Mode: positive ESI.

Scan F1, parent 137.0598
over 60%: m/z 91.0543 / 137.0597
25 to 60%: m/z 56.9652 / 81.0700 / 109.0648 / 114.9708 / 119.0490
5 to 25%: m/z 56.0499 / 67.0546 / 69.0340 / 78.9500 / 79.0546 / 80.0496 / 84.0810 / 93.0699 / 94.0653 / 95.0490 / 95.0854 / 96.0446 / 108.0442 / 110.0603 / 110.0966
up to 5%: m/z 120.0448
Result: The ion is C8H9O2+. RT = 0.6 min.
Assigned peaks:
- 67.0546 = C5H7+ (loss of C3H2O2)
- 69.0340 = C4H5O+ (loss of C4H4O)
- 79.0546 = C6H7+ (loss of C2H2O2)
- 81.0700 = C6H9+ (loss of C2O2)
- 91.0543 = C7H7+ (loss of CH2O2)
- 93.0699 = C7H9+ (loss of CO2)
- 95.0490 = C6H7O+ (loss of C2H2O)
- 109.0648 = C7H9O+ (loss of CO)
- 119.0490 = C8H7O+ (loss of H2O)
- 137.0597 = precursor

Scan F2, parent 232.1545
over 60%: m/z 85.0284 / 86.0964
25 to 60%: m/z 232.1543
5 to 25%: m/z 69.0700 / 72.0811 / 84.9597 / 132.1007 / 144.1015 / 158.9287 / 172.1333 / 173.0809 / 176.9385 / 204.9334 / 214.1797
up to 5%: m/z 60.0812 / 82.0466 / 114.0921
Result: [M+H]+ of CAR 4:0, C11H21NO4 (rule-based lipid annotation). RT = 0.7 min.
Assigned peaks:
- 60.0812 = C3H10N+
- 69.0700 = C5H9+
- 72.0811 = C4H10N+
- 85.0284 = C4H5O2+
- 86.0964 = C5H12N+
- 114.0921 = C6H12NO+
- 144.1015 = C7H14NO2+ (loss of C4H8O2)
- 172.1333 = C9H18NO2+ (loss of C2H4O2)
- 173.0809 = C8H13O4+ (loss of C3H9N)
- 232.1543 = precursor

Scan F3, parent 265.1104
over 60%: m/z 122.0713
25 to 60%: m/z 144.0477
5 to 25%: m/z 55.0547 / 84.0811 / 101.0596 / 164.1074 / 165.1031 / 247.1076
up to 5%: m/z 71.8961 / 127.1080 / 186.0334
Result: The ion is C12H17N4OS+. RT = 0.7 min.
Assigned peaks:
- 55.0547 = C4H7+
- 84.0811 = C5H10N+
- 122.0713 = C6H8N3+
- 144.0477 = C6H10NOS+
- 164.1074 = C10H14NO+
- 165.1031 = C9H13N2O+

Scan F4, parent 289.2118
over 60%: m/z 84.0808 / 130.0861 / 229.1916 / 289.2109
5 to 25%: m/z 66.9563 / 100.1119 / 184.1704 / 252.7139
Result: Likely formula C14H28N2O4 ([M+H]+, ion C14H29N2O4+). Class: Carboxylic acids and derivatives. RT = 1.1 min.
Assigned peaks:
- 84.0808 = C5H10N+
- 100.1119 = C6H14N+
- 130.0861 = C6H12NO2+
- 184.1704 = C11H22NO+
- 229.1916 = C12H25N2O2+ (loss of C2H4O2)
- 289.2109 = precursor

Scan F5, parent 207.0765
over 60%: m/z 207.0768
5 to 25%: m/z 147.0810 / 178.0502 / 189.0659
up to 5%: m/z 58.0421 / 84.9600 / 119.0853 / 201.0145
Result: Formula only (level 4): C10H10N2O3, [M+H]+. RT = 1.1 min.
Assigned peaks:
- 119.0853 = C9H11+ (loss of CN2O3)
- 178.0502 = C9H8NO3+ (loss of CH3N)
- 189.0659 = C10H9N2O2+ (loss of H2O)
- 207.0768 = precursor

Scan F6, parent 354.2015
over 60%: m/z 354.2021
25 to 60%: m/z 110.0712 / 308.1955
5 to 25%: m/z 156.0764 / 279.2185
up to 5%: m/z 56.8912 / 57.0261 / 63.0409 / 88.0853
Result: Likely formula C17H27N3O5 ([M+H]+, ion C17H28N3O5+). Class: Carboxylic acids and derivatives. RT = 1.2 min.
Candidates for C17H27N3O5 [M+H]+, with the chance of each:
- O=C(O)CCCCCCCCCC(=O)NC(Cc1cnc[nH]1)C(=O)O (in silico) (0.15)
- CCCCCC1OC(O)CC1n1cnc(CC(NC(C)=O)C(=O)O)c1 (0.05)
- other (0.80)
Assigned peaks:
- 110.0712 = C5H8N3+
- 156.0764 = C6H10N3O2+
- 308.1955 = C16H26N3O3+ (loss of CH2O2)
- 354.2021 = precursor

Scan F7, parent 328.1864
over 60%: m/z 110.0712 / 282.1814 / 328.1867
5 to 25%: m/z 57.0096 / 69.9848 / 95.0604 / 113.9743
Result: Tentative composition C15H26N3O5+. RT = 1.2 min.
Assigned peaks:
- 95.0604 = C5H7N2+
- 110.0712 = C5H8N3+
- 282.1814 = C14H24N3O3+ (loss of CH2O2)
- 328.1867 = precursor

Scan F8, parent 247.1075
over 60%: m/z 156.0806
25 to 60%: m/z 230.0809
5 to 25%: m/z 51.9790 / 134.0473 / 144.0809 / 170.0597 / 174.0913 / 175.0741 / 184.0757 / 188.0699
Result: Likely formula C13H14N2O3 ([M+H]+, ion C13H15N2O3+). RT = 1.4 min.
Candidates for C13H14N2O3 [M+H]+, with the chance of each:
- O=C(O)C1Cc2c([nH]c3ccccc23)C(CO)N1 (0.36)
- N-Acetyltryptophan, CC(=O)NC(Cc1c[nH]c2ccccc12)C(=O)O (0.04)
- other (0.60)
Assigned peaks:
- 144.0809 = C10H10N+
- 156.0806 = C11H10N+ (loss of C2H5NO3)
- 170.0597 = C11H8NO+ (loss of C2H7NO2)
- 174.0913 = C11H12NO+ (loss of C2H3NO2)
- 184.0757 = C12H10NO+ (loss of CH5NO2)
- 188.0699 = C11H10NO2+ (loss of C2H5NO)
- 230.0809 = C13H12NO3+ (loss of NH3)

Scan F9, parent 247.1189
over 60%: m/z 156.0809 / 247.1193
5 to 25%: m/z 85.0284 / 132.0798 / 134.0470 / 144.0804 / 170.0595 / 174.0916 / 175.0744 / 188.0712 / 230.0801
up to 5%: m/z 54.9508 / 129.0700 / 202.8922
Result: Formula only (level 4): ion C12H15N4O2+; adduct uncertain. RT = 1.5 min.
Assigned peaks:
- 85.0284 = C4H5O2+
- 129.0700 = C10H9+
- 132.0798 = C9H10N+
- 144.0804 = C10H10N+
- 156.0809 = C11H10N+ (loss of CH5N3O2)
- 170.0595 = C11H8NO+ (loss of CH7N3O)
- 174.0916 = C11H12NO+ (loss of CH3N3O)
- 188.0712 = C11H10NO2+ (loss of CH5N3)
- 247.1193 = precursor

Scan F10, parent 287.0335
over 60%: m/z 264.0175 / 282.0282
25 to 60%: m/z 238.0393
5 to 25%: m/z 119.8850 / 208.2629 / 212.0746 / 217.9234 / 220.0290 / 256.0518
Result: Not annotated. RT = 1.6 min

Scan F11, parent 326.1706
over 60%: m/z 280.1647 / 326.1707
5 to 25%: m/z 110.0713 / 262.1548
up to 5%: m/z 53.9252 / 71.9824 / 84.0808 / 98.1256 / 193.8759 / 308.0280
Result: Likely formula C15H23N3O5 ([M+H]+, ion C15H24N3O5+). RT = 1.8 min.
Candidates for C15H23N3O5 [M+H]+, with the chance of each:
- O=C(O)CCCCCCCC(=O)NC(Cc1cnc[nH]1)C(=O)O (in silico) (0.15)
- other (0.85)
Assigned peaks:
- 84.0808 = C5H10N+
- 110.0713 = C5H8N3+
- 262.1548 = C14H20N3O2+ (loss of CH2O2 + H2O)
- 280.1647 = C14H22N3O3+ (loss of CH2O2)
- 326.1707 = precursor

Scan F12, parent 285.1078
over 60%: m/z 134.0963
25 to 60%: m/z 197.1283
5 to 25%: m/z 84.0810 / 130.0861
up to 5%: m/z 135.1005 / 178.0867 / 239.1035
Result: Best formula C12H16N2O6 as [M+H]+; not identified further. RT = 1.9 min.
Assigned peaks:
- 84.0810 = C5H10N+
- 130.0861 = C6H12NO2+
- 134.0963 = C9H12N+
- 178.0867 = C10H12NO2+
- 197.1283 = C10H17N2O2+ (loss of C2O4)
- 239.1035 = C11H15N2O4+ (loss of CH2O2)

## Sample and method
Sample origin: Mus musculus
Mass spectrometer: Q Exactive
Sample: method: C18 reverse phase, positive mode, Q Exactive; strain: C57BL/6N; material: stool; treatment: BBS (control); extract: methanol-water (1:1); time: surgery; latitude and longitude as deposited: 42.06 N, 87.67 W; sleep: sleep deprivation
Data set: ONR Primary - Stool
